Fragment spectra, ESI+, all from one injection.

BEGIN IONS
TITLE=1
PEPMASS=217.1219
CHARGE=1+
95.0493 10 C6H7O+ loss of C8H10O
97.1016 3 C7H13+ loss of C7H4O2
111.0444 5 C6H7O2+ loss of C8H10
125.0966 8 C8H13O+ loss of C6H4O
130.0325 7
135.0803 15 C9H11O+ loss of C5H6O
147.0809 5 C10H11O+ loss of C4H6O
155.0709 6
161.0963 7 C11H13O+ loss of C3H4O
171.1492 4
173.0812 5
189.0924 15 C12H13O2+ loss of C2H4
199.1120 7 C14H15O+ loss of H2O
217.1242 100 C14H17O2+ (precursor)
END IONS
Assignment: Ion formula C14H17O2+; adduct and structure open. Confidence 0.97. Observed at 13.5 min. CE 30.
Chance of each structure for C14H16O2 [M+H]+: 4-(4-ethoxyphenyl)cyclohex-3-en-1-one, CCOc1ccc(C2=CCC(=O)CC2)cc1 0.19; none of these 0.81

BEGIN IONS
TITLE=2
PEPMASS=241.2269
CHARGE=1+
55.0551 5 C4H7+ loss of C10H22N2O
57.0709 10 C4H9+ loss of C10H20N2O
61.0406 11
69.0707 17 C5H9+ loss of C9H20N2O
73.0403 86 C2H5N2O+ loss of C12H24
81.0706 5 C6H9+ loss of C8H20N2O
83.0863 20 C6H11+ loss of C8H18N2O
95.0863 9 C7H11+ loss of C7H18N2O
97.1016 18 C7H13+ loss of C7H16N2O
109.1014 7 C8H13+ loss of C6H16N2O
111.1177 9 C8H15+ loss of C6H14N2O
198.2218 70 C13H28N+ loss of HNCO
224.2021 5 C14H26NO+ loss of NH3
241.2285 100 C14H29N2O+ (precursor)
END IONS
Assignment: Likely formula C14H28N2O ([M+H]+, ion C14H29N2O+). Confidence 0.87. Observed at 13.9 min. CE 30.
Chance of each structure for C14H28N2O [M+H]+: 5,5-dipentyl-1,3-diazinan-2-one, CCCCCC1(CCCCC)CNC(=O)NC1 0.08; 4-undecylimidazolidin-2-one, CCCCCCCCCCCC1CNC(=O)N1 0.08; none of these 0.84

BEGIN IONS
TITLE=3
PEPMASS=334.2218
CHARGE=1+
83.0861 31 C6H11+
97.0653 29 C6H9O+
101.0602 57 C5H9O2+
111.0442 89 C6H7O2+
115.0764 50 C6H11O2+
129.0552 100 C6H9O3+
135.1175 38 C10H15+ loss of C6H17NO6
137.0963 34 C9H13O+ loss of C7H19NO5
147.0652 32 C6H11O4+ loss of C10H21NO2
153.1280 47 C10H17O+ loss of C6H15NO5
171.1386 36 C10H19O2+ loss of C6H13NO4
201.1111 81
203.1284 30 C10H19O4+ loss of C6H13NO2
299.0605 29
END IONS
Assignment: Likely formula C16H28O6 ([M+NH4]+, ion C16H32NO6+). Confidence 0.97. Observed at 13.8 min. CE 30.
Chance of each structure for C16H28O6 [M+NH4]+: O=C(O)CCCCCCCCCOC(=O)CCCCC(=O)O (in silico) 0.13; none of these 0.87

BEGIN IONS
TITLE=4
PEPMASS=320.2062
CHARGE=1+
57.0709 11 C4H9+
58.0660 86
81.0707 10 C6H9+
87.0450 21 C4H7O2+
93.0707 10 C7H9+
95.0862 15 C7H11+
107.0858 12 C8H11+
109.1013 11 C8H13+
115.0398 94 C5H7O3+
135.1169 42 C10H15+ loss of C5H15NO6
140.1438 43
153.1279 100 C10H17O+ loss of C5H13NO5
171.1386 26 C10H19O2+ loss of C5H11NO4
242.2123 26 C14H28NO2+ loss of CH2O4
END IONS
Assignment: Ion formula C15H30NO6+; adduct and structure open. Confidence 0.95. Observed at 13.3 min. CE 30.

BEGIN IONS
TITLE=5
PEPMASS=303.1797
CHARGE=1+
69.0706 19 C5H9+
81.0707 19 C6H9+
87.0450 42 C4H7O2+
95.0862 23 C7H11+
97.0653 14 C6H9O+
107.0858 14 C8H11+ loss of C7H16O6
109.1013 17 C8H13+ loss of C7H14O6
115.0399 100 C5H7O3+ loss of C10H20O3
123.0816 10 C8H11O+ loss of C7H16O5
129.0551 12 C6H9O3+ loss of C9H18O3
135.1174 67 C10H15+ loss of C5H12O6
153.1276 96 C10H17O+ loss of C5H10O5
171.1386 16 C10H19O2+ loss of C5H8O4
267.1963 13
END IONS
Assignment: Likely formula C15H26O6 ([M+H]+, ion C15H27O6+). Confidence 0.97. Observed at 13.4 min. CE 30.

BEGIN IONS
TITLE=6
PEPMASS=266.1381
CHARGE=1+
69.0706 19 C5H9+ loss of C9H11NO4
69.9827 51
80.0502 53 C5H6N+ loss of C9H14O4
81.0707 31 C6H9+ loss of C8H11NO4
95.0865 41 C7H11+ loss of C7H9NO4
100.0759 23 C5H10NO+ loss of C9H10O3
108.0444 24 C6H6NO+ loss of C8H14O3
109.1013 30 C8H13+ loss of C6H7NO4
121.0291 40 C7H5O2+ loss of C7H15NO2
123.0803 19 C8H11O+ loss of C6H9NO3
133.1010 19 C10H13+ loss of C4H7NO4
149.0594 100 C9H9O2+ loss of C5H11NO2
177.0908 16 C11H13O2+ loss of C3H7NO2
178.0986 26 C11H14O2+•
END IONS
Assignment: Ion formula C14H20NO4+; adduct and structure open. Confidence 0.98. Observed at 13.4 min. CE 30.

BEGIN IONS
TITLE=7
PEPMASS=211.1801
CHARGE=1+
57.0709 5 C4H9+ loss of C8H14N2O
61.0407 6
73.0403 28 C2H5N2O+ loss of C10H18
81.0708 6 C6H9+ loss of C6H14N2O
83.0862 6 C6H11+ loss of C6H12N2O
84.0813 5 C5H10N+ loss of C7H13NO
95.0863 37 C7H11+ loss of C5H12N2O
109.1014 34 C8H13+ loss of C4H10N2O
127.0868 10 C6H11N2O+ loss of C6H12
151.1488 100 C11H19+ loss of CH4N2O
152.1513 4
155.1184 5 C8H15N2O+ loss of C4H8
168.1751 34 C11H22N+ loss of HNCO
211.1802 97 C12H23N2O+ (precursor)
END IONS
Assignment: Ion formula C12H23N2O+; adduct and structure open. Confidence 0.97. Observed at 13.5 min. CE 30.

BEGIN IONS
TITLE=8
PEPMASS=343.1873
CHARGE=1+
55.0552 42 C4H7+
57.0709 100 C4H9+
59.0502 12 C3H7O+
83.0860 44 C6H11+
89.0605 30 C4H9O2+
98.9845 55 H4O4P+
101.0968 54 C6H13O+
123.0816 13 C8H11O+
124.9997 12 C2H6O4P+
133.0864 14 C6H13O3+
143.0102 52 C2H8O5P+
187.0375 10 C4H12O6P+ loss of C10H20O
199.0742 14 C6H16O5P+ loss of C8H16O2
243.1015 13
END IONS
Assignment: Likely formula C14H31O7P ([M+H]+, ion C14H32O7P+). Likely class: Organic phosphoric acids and derivatives. Confidence 0.95. Observed at 13.3 min. CE 30.
Chance of each structure for C14H31O7P [M+H]+: bis(2-butoxyethyl) 2-hydroxyethyl phosphate, CCCCOCCOP(=O)(OCCO)OCCOCCCC 0.30; CCCCOCCOCCOP(=O)(O)OCCOCCCC (in silico) 0.11; none of these 0.59

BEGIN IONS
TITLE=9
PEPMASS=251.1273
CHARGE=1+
57.0709 85 C4H9+ loss of C10H10O4
81.0706 21 C6H9+ loss of C8H10O4
97.0656 22 C6H9O+ loss of C8H10O3
98.9844 70
125.0607 17 C7H9O2+ loss of C7H10O2
133.1025 11 C10H13+ loss of C4H6O4
135.1175 10 C10H15+ loss of C4H4O4
149.0596 19 C9H9O2+ loss of C5H10O2
159.1175 14 C12H15+ loss of C2H4O4
177.1287 77 C12H17O+ loss of C2H2O3
195.0649 56
205.1225 39 C13H17O2+ loss of CH2O2
219.0486 29
251.1280 100 C14H19O4+ (precursor)
END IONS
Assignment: Likely formula C14H18O4 ([M+H]+, ion C14H19O4+). Confidence 0.97. Observed at 13.6 min. CE 30.

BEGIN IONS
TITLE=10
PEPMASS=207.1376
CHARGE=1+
57.0710 44 C4H9+ loss of C9H10O2
73.0656 7 C4H9O+ loss of C9H10O
85.0654 13 C5H9O+ loss of C8H10O
116.0532 7
123.0803 8 C8H11O+ loss of C5H8O
135.0806 12 C9H11O+ loss of C4H8O
149.0958 22 C10H13O+ loss of C3H6O
151.0754 24 C9H11O2+ loss of C4H8
161.0968 12 C11H13O+ loss of C2H6O
163.1128 7 C11H15O+ loss of C2H4O
165.0912 11 C10H13O2+ loss of C3H6
179.1060 7
189.1267 7
207.1381 100 C13H19O2+ (precursor)
END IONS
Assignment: Likely formula C13H18O2 ([M+H]+, ion C13H19O2+). Confidence 0.92. Observed at 13.7 min. CE 30.

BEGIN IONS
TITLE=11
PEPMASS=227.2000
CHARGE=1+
69.0707 58 C5H9+ loss of C9H18O2
81.0707 45 C6H9+ loss of C8H18O2
83.0862 57 C6H11+ loss of C8H16O2
95.0862 97 C7H11+ loss of C7H16O2
107.0859 47 C8H11+ loss of C6H16O2
109.1013 75 C8H13+ loss of C6H14O2
121.1010 59 C9H13+ loss of C5H14O2
123.1178 43 C9H15+ loss of C5H12O2
135.1174 69
149.1319 77
151.1488 100 C11H19+ loss of C3H8O2
153.1280 43 C10H17O+ loss of C4H10O
180.1746 46
191.1808 51 C14H23+ loss of 2 H2O
END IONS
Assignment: Likely formula C14H26O2 ([M+H]+, ion C14H27O2+). Confidence 0.93. Observed at 13.8 min. CE 30.

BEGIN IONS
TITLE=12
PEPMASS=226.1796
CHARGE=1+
57.0710 13 C4H9+ loss of C9H15NO2
67.0553 12 C5H7+ loss of C8H17NO2
81.0708 35 C6H9+ loss of C7H15NO2
83.0863 35 C6H11+ loss of C7H13NO2
95.0864 27 C7H11+ loss of C6H13NO2
97.1018 23 C7H13+ loss of C6H11NO2
107.0860 20 C8H11+ loss of C5H13NO2
109.1017 15 C8H13+ loss of C5H11NO2
121.1011 22 C9H13+ loss of C4H11NO2
163.1486 54 C12H19+ loss of CH5NO2
180.1750 94 C12H22N+ loss of CH2O2
181.1582 19
198.1848 15
226.1796 100 C13H24NO2+ (precursor)
END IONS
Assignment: Ion formula C13H24NO2+; adduct and structure open. Confidence 1.00. Observed at 13.4 min. CE 30.
Chance of each structure: 13-amino-13-oxotridecanoic acid, NC(=O)CCCCCCCCCCCC(=O)O as [M+H-H2O]+ (in silico) 0.09; azacyclotetradecane-2,14-dione, O=C1CCCCCCCCCCCC(=O)N1 as [M+H]+ 0.03; 12-(methylamino)-12-oxododecanoic acid, CNC(=O)CCCCCCCCCCC(=O)O as [M+H-H2O]+ 0.03; none of these 0.85

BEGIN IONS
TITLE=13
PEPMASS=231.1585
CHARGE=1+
57.0709 22 C4H9+ loss of C8H14O4
58.0659 20
69.0707 43 C5H9+ loss of C7H14O4
81.0706 24 C6H9+ loss of C6H14O4
83.0861 25 C6H11+ loss of C6H12O4
97.0653 27 C6H9O+ loss of C6H14O3
111.1174 41 C8H15+ loss of C4H8O4
121.1010 21 C9H13+ loss of C3H10O4
135.1175 100 C10H15+ loss of C2H8O4
139.1109 53
153.1279 87 C10H17O+ loss of C2H6O3
158.0267 39
174.1289 24
212.1646 21
END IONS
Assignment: Likely formula C12H22O4 ([M+H]+, ion C12H23O4+). Confidence 0.98. Observed at 13.8 min. CE 30.
Chance of each structure for C12H22O4 [M+H]+: Dodecanedioic acid, O=C(O)CCCCCCCCCCC(=O)O 0.28; 11-methoxy-11-oxoundecanoic acid, COC(=O)CCCCCCCCCC(=O)O 0.12; none of these 0.60

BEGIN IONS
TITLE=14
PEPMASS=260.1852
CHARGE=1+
57.0709 24 C4H9+
69.0708 59 C5H9+ loss of C8H17NO4
81.0707 11 C6H9+ loss of C7H17NO4
83.0861 47 C6H11+ loss of C7H15NO4
88.0762 19 C4H10NO+ loss of C9H16O3
95.0863 78 C7H11+ loss of C6H15NO4
97.1016 24 C7H13+ loss of C6H13NO4
101.0601 52 C5H9O2+ loss of C8H17NO2
106.0869 41 C4H12NO2+ loss of C9H14O2
109.1013 43 C8H13+ loss of C5H13NO4
113.0602 12 C6H9O2+ loss of C7H17NO2
123.1166 12 C9H15+ loss of C4H11NO4
151.1490 100 C11H19+ loss of C2H7NO4
199.1701 12 C12H23O2+ loss of CH3NO2
END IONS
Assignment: Ion formula C13H26NO4+; adduct and structure open. Confidence 0.99. Observed at 13.9 min. CE 30.

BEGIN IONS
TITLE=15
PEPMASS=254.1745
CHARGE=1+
57.0709 18 C4H9+ loss of C10H15NO3
69.0706 5 C5H9+ loss of C9H15NO3
73.0408 25
83.0861 6 C6H11+ loss of C8H13NO3
95.0863 8 C7H11+ loss of C7H13NO3
107.0501 100 C7H7O+ loss of C7H17NO2
109.1013 5 C8H13+ loss of C6H11NO3
121.0643 4
149.0594 74
150.0638 4
161.0961 11 C11H13O+ loss of C3H11NO2
181.0865 54 C10H13O3+ loss of C4H11N
197.1173 4 C11H17O3+ loss of C3H7N
209.1172 4
END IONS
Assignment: Likely formula C14H20O3 ([M+NH4]+, ion C14H24NO3+). Confidence 0.95. Observed at 13.9 min. CE 30.
Chance of each structure for C14H20O3 [M+NH4]+: methyl 3-[4-[(2-methylpropan-2-yl)oxy]phenyl]propanoate, COC(=O)CCc1ccc(OC(C)(C)C)cc1 0.29; none of these 0.71

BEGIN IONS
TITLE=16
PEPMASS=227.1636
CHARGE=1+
69.0706 38 C5H9+ loss of C8H14O3
81.0706 26 C6H9+ loss of C7H14O3
83.0861 26 C6H11+ loss of C7H12O3
93.0706 38 C7H9+ loss of C6H14O3
95.0862 52 C7H11+ loss of C6H12O3
107.0858 37 C8H11+ loss of C5H12O3
109.1012 50 C8H13+ loss of C5H10O3
121.1021 38 C9H13+ loss of C4H10O3
135.1173 94 C10H15+ loss of C3H8O3
149.1334 100 C11H17+ loss of C2H6O3
151.1487 59
153.1278 85 C10H17O+ loss of C3H6O2
177.1285 27 C12H17O+ loss of CH6O2
191.1808 30
END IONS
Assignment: Level 3: related to the [M+H]+ ion of Methyl jasmonate, CCC=CCC1C(=O)CCC1CC(=O)OC, with +H2 (+2.0157 Da). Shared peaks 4, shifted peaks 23. Ion C13H23O3+, neutral C13H22O3. The link is tentative. Observed at 13.9 min. CE 30.

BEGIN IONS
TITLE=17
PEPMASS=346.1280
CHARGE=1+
57.0709 5 C4H9+
83.0861 4
105.0339 11 C7H5O+
109.1013 4
121.1010 4
123.0803 5 C8H11O+
149.0593 100 C9H9O2+ loss of C9H11NO4
150.0638 5
163.0397 5 C9H7O3+ loss of C9H13NO3
185.0281 7
199.0422 5
207.0646 5
240.2331 5
265.2148 4
END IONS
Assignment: Likely formula C18H16O6 ([M+NH4]+, ion C18H20NO6+). Likely class: Benzene and substituted derivatives. Confidence 0.94. Observed at 13.9 min. CE 30.

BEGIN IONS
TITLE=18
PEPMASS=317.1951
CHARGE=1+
69.0706 9 C5H9+
83.0504 9 C5H7O+
95.0864 9 C7H11+
97.0652 11 C6H9O+
101.0602 60 C5H9O2+
111.0443 100 C6H7O2+
129.0550 61 C6H9O3+ loss of C10H20O3
135.1174 44 C10H15+ loss of C6H14O6
147.0651 12 C6H11O4+ loss of C10H18O2
153.1279 63 C10H17O+ loss of C6H12O5
171.1385 17 C10H19O2+ loss of C6H10O4
256.2627 11
281.2655 9
282.2622 9
END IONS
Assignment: Likely formula C16H28O6 ([M+H]+, ion C16H29O6+). Confidence 0.95. Observed at 13.8 min. CE 30.

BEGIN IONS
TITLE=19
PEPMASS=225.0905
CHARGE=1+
57.0709 2
81.0706 2
83.0861 2
95.0861 3
105.0337 13 C7H5O+ loss of C8H8O
107.0858 2
109.1013 4
163.1485 3
165.0704 23 C13H9+ loss of C2H4O2
166.0748 2
180.1748 3
197.0963 100 C14H13O+ loss of CO
198.1000 7
225.0899 25 C15H13O2+ (precursor)
END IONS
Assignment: Ion formula C15H13O2+; adduct and structure open. Confidence 1.00. Observed at 13.9 min. CE 30.

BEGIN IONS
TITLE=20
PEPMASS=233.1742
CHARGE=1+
57.0709 100 C4H9+ loss of C8H16O4
69.0706 5 C5H9+ loss of C7H16O4
81.0707 6 C6H9+ loss of C6H16O4
83.0861 6 C6H11+ loss of C6H14O4
95.0862 8 C7H11+ loss of C5H14O4
97.1016 4 C7H13+ loss of C5H12O4
99.1172 7 C7H15+ loss of C5H10O4
100.0759 3
109.1024 4 C8H13+ loss of C4H12O4
151.1489 6 C11H19+ loss of CH6O4
171.1384 43 C10H19O2+ loss of C2H6O2
173.1329 4
174.1289 9
191.1433 5
END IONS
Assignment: Likely formula C12H24O4 ([M+H]+, ion C12H25O4+). Likely class: Fatty Acyls. Confidence 0.99. Observed at 13.4 min. CE 30.

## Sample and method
Source: Homo sapiens
Instrument: Agilent 6545 QTOF
Run details: material: breast cancer cells; strain: MDA-MB-231; extract: 80% methanol; genotype: KDM2B knockdown (shKDM2B); chromatography: Reversed phase; Agilent InfityLab Poroshell 120 SB-C18 (100 x 2.1mm, 2.7um)
Data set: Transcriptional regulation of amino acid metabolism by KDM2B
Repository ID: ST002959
